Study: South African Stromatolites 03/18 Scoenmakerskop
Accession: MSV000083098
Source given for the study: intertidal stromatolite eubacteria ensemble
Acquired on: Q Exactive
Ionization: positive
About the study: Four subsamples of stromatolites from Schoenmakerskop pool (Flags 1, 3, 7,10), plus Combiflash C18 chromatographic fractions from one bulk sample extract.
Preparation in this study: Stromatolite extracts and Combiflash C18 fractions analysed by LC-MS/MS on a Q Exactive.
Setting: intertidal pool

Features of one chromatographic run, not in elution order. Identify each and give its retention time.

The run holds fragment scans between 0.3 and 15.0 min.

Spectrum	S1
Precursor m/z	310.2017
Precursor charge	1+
    75.1106 = 4.4
    81.0701 = 30.3 (C6H9+)
    83.0858 = 11.3 (C6H11+)
    91.9058 = 7.6
    93.0703 = 8.2 (C7H9+)
    95.0857 = 17.1 (C7H11+)
    98.0359 = 4.3
    98.0602 = 20.7 (C5H8NO+)
    107.0856 = 10.1 (C8H11+)
    109.1011 = 7.3 (C8H13+)
    114.0552 = 22.9 (C5H8NO2+)
    116.0707 = 62.2 (C5H10NO2+)
    121.1010 = 5.9 (C9H13+)
    123.1171 = 5.4 (C9H15+)
    124.0762 = 6.3 (C7H10NO+)
    137.1325 = 6.1 (C10H17+)
    149.1327 = 33.3 (C11H17+)
    156.0654 = 4.9 (C7H10NO3+)
    167.1428 = 12.9 (C11H19O+)
    170.0815 = 7.6 (C8H12NO3+)
    177.1283 = 10.5 (C12H17O+)
    184.0606 = 10.3 (C8H10NO4+)
    236.2014 = 6.2 (C15H26NO+ (loss of C2H2O3))
    254.2122 = 6.3 (C15H28NO2+ (loss of C2O2))
    264.1961 = 66.5 (C16H26NO2+ (loss of CH2O2))
    282.2066 = 100.0 (C16H28NO3+ (loss of CO))
    292.1918 = 27.3 (C17H26NO3+ (loss of H2O))
    310.2027 = 86.4 (precursor)
//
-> Ion formula C17H28NO4+; adduct and structure open. Class: Carboxylic acids and derivatives. It comes off at 4.6 min.

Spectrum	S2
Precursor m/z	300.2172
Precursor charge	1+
    81.0703 = 2.4
    83.0858 = 5.2 (C6H11+)
    89.0597 = 2.3
    114.0551 = 2.8
    116.0707 = 100.0 (C5H10NO2+)
    140.1433 = 7.1 (C9H18N+)
    149.1331 = 2.7
    236.2016 = 4.4 (C15H26NO+ (loss of CH2O2 + H2O))
    254.2117 = 2.4
    259.1313 = 2.2
    282.2067 = 49.9 (C16H28NO3+ (loss of H2O))
    300.2189 = 17.2 (precursor)
//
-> Ion C16H30NO4+, likely [M+H]+ of C16H29NO4; structure open. Class: Carboxylic acids and derivatives. It comes off at 4.2 min.
Candidates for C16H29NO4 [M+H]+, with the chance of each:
0.09 3-hydroxyundecanoyl proline, CCCCCCCCC(O)CC(=O)N1CCCC1C(=O)O (in silico)
0.91 not listed

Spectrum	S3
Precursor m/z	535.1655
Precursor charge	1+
    91.9056 = 2.6
    107.0494 = 5.8 (C7H7O+)
    121.0287 = 2.6
    222.0915 = 2.8
    246.0913 = 3.1
    274.0866 = 5.2 (C18H12NO2+)
    295.0869 = 5.1 (C20H11N2O+)
    319.2978 = 2.1
    361.1352 = 16.8 (C25H17N2O+)
    362.1176 = 8.6 (C25H16NO2+)
    372.1277 = 3.6
    373.1399 = 3.9
    383.1188 = 5.0 (C27H15N2O+)
    384.1269 = 6.4
    385.1347 = 29.1 (C27H17N2O+)
    389.1079 = 5.9
    390.1129 = 65.3 (C26H16NO3+)
    395.1194 = 11.4 (C28H15N2O+)
    396.1257 = 7.0
    399.1166 = 2.4
    401.1301 = 11.0 (C27H17N2O2+)
    411.1128 = 5.7 (C28H15N2O2+)
    412.1206 = 11.4 (C28H16N2O2+•)
    413.1288 = 100.0 (C28H17N2O2+)
    427.1134 = 2.1
    428.1134 = 3.1
    429.1239 = 37.9 (C28H17N2O3+)
    441.1236 = 76.9 (C29H17N2O3+ (loss of C6H6O))
    479.1763 = 31.4 (C33H23N2O2+ (loss of C2O2))
    507.1710 = 76.3 (C34H23N2O3+ (loss of CO))
    517.1564 = 3.1
    535.1656 = 63.6 (precursor)
//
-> Ion C35H23N2O4+, likely [M+H]+ of C35H22N2O4; structure open. It comes off at 4.4 min.
Candidates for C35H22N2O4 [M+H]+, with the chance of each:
0.14 O=C1C(=Cc2ccc(O)cc2)c2[nH]c3ccccc3c2C1=C1C(=O)C(c2ccc(O)cc2)c2[nH]c3ccccc3c21 (in silico)
0.86 not listed

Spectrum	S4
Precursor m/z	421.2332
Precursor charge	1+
    91.9046 = 1.9
    135.9196 = 0.9
    141.0887 = 2.2 (C6H14NaO2+)
    146.9819 = 28.1 (C2H5NaO4P+)
    191.9248 = 1.0
    203.0435 = 5.3
    221.0551 = 9.5 (C6H15NaO5P+)
    277.1211 = 1.0
    282.0952 = 1.0
    294.9252 = 0.8
    321.1442 = 24.2 (C12H27NaO6P+)
    421.2332 = 100.0 (precursor)
//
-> Ion C18H39NaO7P+, likely [M+Na]+ of C18H39O7P; structure open. Class: Organic phosphoric acids and derivatives. It comes off at 5.2 min.
Candidates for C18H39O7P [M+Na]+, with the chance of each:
0.14 Tri(butoxyethyl)phosphate, CCCCOCCOP(=O)(OCCOCCCC)OCCOCCCC
0.86 not listed

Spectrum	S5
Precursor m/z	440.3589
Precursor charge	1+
    77.0890 = 2.8
    85.1012 = 3.0
    89.0599 = 100.0 (C4H9O2+)
    98.8985 = 2.6
    99.8872 = 2.4
    133.0862 = 57.7 (C6H13O3+)
    177.1121 = 15.6 (C8H17O4+)
    200.0658 = 3.3
    260.7921 = 3.1
    283.1759 = 59.8 (C12H27O7+)
    292.0663 = 3.1
    358.1512 = 4.1
    365.3501 = 3.6
    372.1675 = 29.7
    437.2941 = 3.5
//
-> Ion C22H50NO7+, likely [M+NH4]+ of C22H46O7; structure open. Class: Organooxygen compounds. It comes off at 4.9 min.
Candidates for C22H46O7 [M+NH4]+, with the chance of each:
0.10 CCCCCCCCC(C)OCCOCCOCCOCCOCCOCCO (in silico)
0.08 CCCCCC(CCCC)OCCOCCOCCOCCOCCOCCO
0.06 CCCCCCC(CCC)OCCOCCOCCOCCOCCOCCO
0.04 CCCCCCCCCCOCCOCCOCCOCCOCCOCCO
0.04 CCCCCCCC(CC)OCCOCCOCCOCCOCCOCCO (in silico)
0.68 not listed

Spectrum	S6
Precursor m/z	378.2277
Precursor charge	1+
    81.0702 = 5.1 (C6H9+)
    95.0855 = 3.6
    107.0858 = 4.1 (C8H11+)
    120.0810 = 100.0 (C8H10N+)
    141.1594 = 3.6
    146.0599 = 3.9
    149.1328 = 7.5 (C11H17+)
    166.0866 = 25.5 (C9H12NO2+)
    332.2226 = 35.3 (C20H30NO3+ (loss of CH2O2))
    378.2262 = 7.4 (precursor)
//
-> Ion C21H32NO5+, likely [M+H]+ of C21H31NO5; structure open. Class: Carboxylic acids and derivatives. It comes off at 4.5 min.

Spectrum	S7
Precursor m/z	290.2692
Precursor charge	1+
    85.1011 = 1.0
    86.0602 = 1.2
    88.0759 = 6.6 (C4H10NO+)
    90.9771 = 0.9
    104.0708 = 0.8
    118.0863 = 3.1 (C5H12NO2+)
    121.0287 = 0.8
    122.0813 = 5.6 (C4H12NO3+)
    168.0447 = 1.3
    234.0920 = 1.5
    242.2481 = 37.3 (C15H32NO+ (loss of CH4O2))
    262.0854 = 2.6
    272.0714 = 1.8
    272.2583 = 2.0 (C16H34NO2+ (loss of H2O))
    290.2693 = 100.0 (precursor)
//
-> Ion C16H36NO3+, likely [M+H]+ of C16H35NO3; structure open. Class: Organonitrogen compounds. It comes off at 4.2 min.
Candidates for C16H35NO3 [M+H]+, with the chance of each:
0.30 N,N-bis(2-hydroxyethyl)dodecan-1-amine oxide, CCCCCCCCCCCC[N+]([O-])(CCO)CCO
0.70 not listed

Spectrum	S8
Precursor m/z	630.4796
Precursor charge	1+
    87.0442 = 7.5 (C4H7O2+)
    89.0599 = 100.0 (C4H9O2+)
    131.0710 = 2.6
    133.0860 = 69.0 (C6H13O3+)
    177.1123 = 24.4 (C8H17O4+)
    221.1382 = 3.4
    283.1748 = 2.5
    415.2539 = 2.3
    459.2804 = 19.5 (C20H43O11+)
    630.4788 = 2.3 (precursor)
//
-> Ion C31H68NO11+, likely [M+NH4]+ of C31H64O11; structure open. Class: Organooxygen compounds. It comes off at 5.1 min.
Candidates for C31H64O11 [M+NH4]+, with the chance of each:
0.13 CCCCCCCCCCCOCCOCCOCCOCCOCCOCCOCCOCCOCCOCCO
0.03 CCCCCCCCCC(C)OCCOCCOCCOCCOCCOCCOCCOCCOCCOCCO (in silico)
0.84 not listed

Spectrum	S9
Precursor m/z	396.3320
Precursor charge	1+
    76.0909 = 4.2
    80.9482 = 12.4
    85.1014 = 25.3 (C6H13+)
    89.0599 = 100.0 (C4H9O2+)
    90.8817 = 3.9
    91.9060 = 4.8
    133.0860 = 44.0 (C6H13O3+)
    177.1120 = 10.6 (C8H17O4+)
    239.1489 = 12.1 (C10H23O6+)
    270.1992 = 5.5
    298.2752 = 19.4 (C18H36NO2+ (loss of C2H10O4))
    338.2687 = 6.9
    379.3054 = 26.3 (C20H43O6+ (loss of NH3))
//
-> Ion C20H46NO6+, likely [M+NH4]+ of C20H42O6; structure open. Class: Organooxygen compounds. It comes off at 5.0 min.
Candidates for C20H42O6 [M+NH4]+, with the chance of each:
0.45 2-[2-[2-[2-(2-decoxyethoxy)ethoxy]ethoxy]ethoxy]ethanol, CCCCCCCCCCOCCOCCOCCOCCOCCO
0.07 CCCCCCC(C)CCOCCOCCOCCOCCOCCO
0.06 CCC(C)CCCCCCOCCOCCOCCOCCOCCO
0.05 CC(C)CCCC(C)CCOCCOCCOCCOCCOCCO
0.03 CC(C)CCCCCCCOCCOCCOCCOCCOCCO
0.34 not listed

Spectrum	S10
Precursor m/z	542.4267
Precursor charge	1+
    87.0442 = 4.3 (C4H7O2+)
    89.0599 = 100.0 (C4H9O2+)
    133.0861 = 75.0 (C6H13O3+)
    177.1123 = 23.7 (C8H17O4+)
    221.1389 = 3.3
    283.1759 = 4.6 (C12H27O7+)
    306.1914 = 10.6
    327.2010 = 3.6
    371.2282 = 35.1 (C16H35O9+)
//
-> Ion C27H60NO9+, likely [M+NH4]+ of C27H56O9; structure open. Class: Organooxygen compounds. It comes off at 5.2 min.
Candidates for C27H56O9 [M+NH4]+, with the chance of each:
0.18 CCCCCCCCCCCOCCOCCOCCOCCOCCOCCOCCOCCO
0.10 CCCCCCCCCC(C)OCCOCCOCCOCCOCCOCCOCCOCCO (in silico)
0.04 CCCCCCCCC(CC)OCCOCCOCCOCCOCCOCCOCCOCCO (in silico)
0.68 not listed

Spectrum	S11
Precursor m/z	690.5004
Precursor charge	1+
    87.0442 = 8.1 (C4H7O2+)
    89.0599 = 100.0 (C4H9O2+)
    131.0702 = 2.9
    133.0861 = 69.5 (C6H13O3+)
    175.0963 = 2.5
    177.1123 = 21.3 (C8H17O4+)
    221.1383 = 3.7
    229.8374 = 2.0
    357.1468 = 5.9
    547.3301 = 6.9
//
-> Ion C33H72NO13+, likely [M+NH4]+ of C33H68O13; structure open. Class: Organooxygen compounds. It comes off at 4.5 min.
Candidates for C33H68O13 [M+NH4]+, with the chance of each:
0.53 CCCCCCCCCOCCOCCOCCOCCOCCOCCOCCOCCOCCOCCOCCOCCO
0.47 not listed

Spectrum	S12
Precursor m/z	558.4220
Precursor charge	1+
    87.0443 = 7.6 (C4H7O2+)
    88.9291 = 3.1
    89.0599 = 100.0 (C4H9O2+)
    107.0708 = 5.2 (C4H11O3+)
    133.0860 = 66.5 (C6H13O3+)
    138.1381 = 3.1
    177.1129 = 19.4 (C8H17O4+)
    256.9098 = 3.6
    345.7622 = 3.2
    415.2537 = 25.2 (C18H39O10+)
//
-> Ion C27H60NO10+, likely [M+NH4]+ of C27H56O10; structure open. Class: Organooxygen compounds. It comes off at 4.6 min.
Candidates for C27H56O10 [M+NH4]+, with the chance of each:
0.15 CCCCCCCCCOCCOCCOCCOCCOCCOCCOCCOCCOCCO
0.06 CCCCCCCC(C)OCCOCCOCCOCCOCCOCCOCCOCCOCCO (in silico)
0.79 not listed

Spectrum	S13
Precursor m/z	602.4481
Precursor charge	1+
    85.1015 = 14.8 (C6H13+)
    87.0443 = 5.9 (C4H7O2+)
    89.0599 = 100.0 (C4H9O2+)
    91.9046 = 2.1
    107.0704 = 2.3 (C4H11O3+)
    117.0913 = 9.0 (C6H13O2+)
    127.1480 = 2.5 (C9H19+)
    131.0709 = 2.3 (C6H11O3+)
    133.0862 = 52.9 (C6H13O3+)
    135.1020 = 3.1 (C6H15O3+)
    171.1744 = 3.4 (C11H23O+)
    177.1123 = 16.1 (C8H17O4+)
    215.2007 = 7.2 (C13H27O2+)
    221.1386 = 3.5 (C10H21O5+)
    259.2274 = 5.7 (C15H31O3+)
    459.2835 = 2.2
    585.4208 = 5.8 (C29H61O11+ (loss of NH3))
    602.4509 = 2.3 (precursor)
//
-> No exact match. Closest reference: Polidocanol, CCCCCCCCCCCCOCCOCCOCCOCCOCCOCCOCCOCCOCCO ([M+NH4]+ 600.4681), shifted by +1.9793 (+O -CH2). Likely C29H60O11, observed as [M+NH4]+. The link is tentative. It comes off at 4.7 min.

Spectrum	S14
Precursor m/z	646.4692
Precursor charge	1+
    85.1014 = 13.5 (C6H13+)
    87.0442 = 6.3 (C4H7O2+)
    89.0599 = 75.4
    117.0911 = 7.4 (C6H13O2+)
    127.1489 = 2.1
    131.0706 = 2.2
    133.0860 = 37.0
    144.1020 = 7.7 (C7H14NO2+)
    171.1752 = 3.0
    177.1122 = 11.6
    215.2006 = 4.4 (C13H27O2+)
    236.1495 = 33.2 (C10H22NO5+)
    259.2266 = 4.6 (C15H31O3+)
    400.2704 = 13.1 (C21H38NO6+)
    414.2863 = 7.8 (C22H40NO6+)
    418.2804 = 18.5 (C21H40NO7+)
    432.2966 = 12.6 (C22H42NO7+)
    614.4270 = 100.0
    629.4519 = 3.9
//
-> DGTS 28:5, C38H63NO7, [M+H]+; DGTS or DGTA betaine lipid by its class-specific fragments. Only the total of carbons and double bonds is known. It comes off at 4.6 min.

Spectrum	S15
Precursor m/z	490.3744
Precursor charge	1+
    81.0702 = 3.6
    95.0860 = 3.6
    100.0757 = 3.2
    118.0863 = 26.4 (C5H12NO2+)
    193.9237 = 3.2
    216.1235 = 4.2 (C10H18NO4+)
    252.1444 = 97.6 (C10H22NO6+)
    252.1704 = 4.9
    310.7635 = 3.2
    354.7325 = 3.3
    403.1686 = 6.0
    410.3579 = 3.3
    421.1780 = 4.7
    428.3730 = 12.2 (C25H50NO4+ (loss of CH2O3))
    472.3653 = 58.3 (C26H50NO6+ (loss of H2O))
    474.7355 = 4.2
    490.3743 = 100.0 (precursor)
//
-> Best ion formula, uncertain: C26H52NO7+. It comes off at 5.2 min.

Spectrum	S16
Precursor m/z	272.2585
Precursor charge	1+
    86.0603 = 5.6 (C4H8NO+)
    100.0757 = 13.8 (C5H10NO+)
    195.1377 = 2.9
    199.0967 = 2.0
    254.2481 = 100.0 (C16H32NO+ (loss of H2O))
    272.2587 = 33.2 (precursor)
//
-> Ion C16H34NO2+, likely [M+H]+ of C16H33NO2; structure open. It comes off at 4.2 min.
Candidates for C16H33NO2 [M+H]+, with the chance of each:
0.11 CCCCCCCCCCCCN1CCOC(O)C1 (in silico)
0.89 not listed

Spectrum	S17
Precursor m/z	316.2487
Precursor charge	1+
    81.0700 = 2.1
    85.1013 = 3.3
    88.0759 = 34.0 (C4H10NO+)
    95.0857 = 5.0 (C7H11+)
    106.0863 = 3.8
    109.1015 = 4.5 (C8H13+)
    116.0708 = 100.0 (C5H10NO2+)
    134.0813 = 92.4 (C5H12NO3+)
    149.0603 = 3.9
    150.0637 = 3.8
    183.1746 = 3.0
    226.2168 = 7.7 (C14H28NO+ (loss of C3H6O3))
    227.2008 = 35.6 (C14H27O2+ (loss of C3H7NO2))
    255.2328 = 5.0 (C16H31O2+ (loss of CH3NO2))
    270.2432 = 81.0 (C16H32NO2+ (loss of CH2O2))
    298.2383 = 24.2 (C17H32NO3+ (loss of H2O))
    316.2503 = 18.4 (precursor)
//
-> Ion formula C17H34NO4+; adduct and structure open. Class: Fatty Acyls. It comes off at 4.9 min.

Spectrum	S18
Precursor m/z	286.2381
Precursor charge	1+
    86.0603 = 100.0 (C4H8NO+)
    95.0859 = 2.3
    104.0707 = 4.8 (C4H10NO2+)
    240.2690 = 5.2
    268.2276 = 16.0 (C16H30NO2+ (loss of H2O))
    286.2381 = 11.6 (precursor)
//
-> Ion C16H32NO3+, likely [M+H]+ of C16H31NO3; structure open. It comes off at 4.8 min.
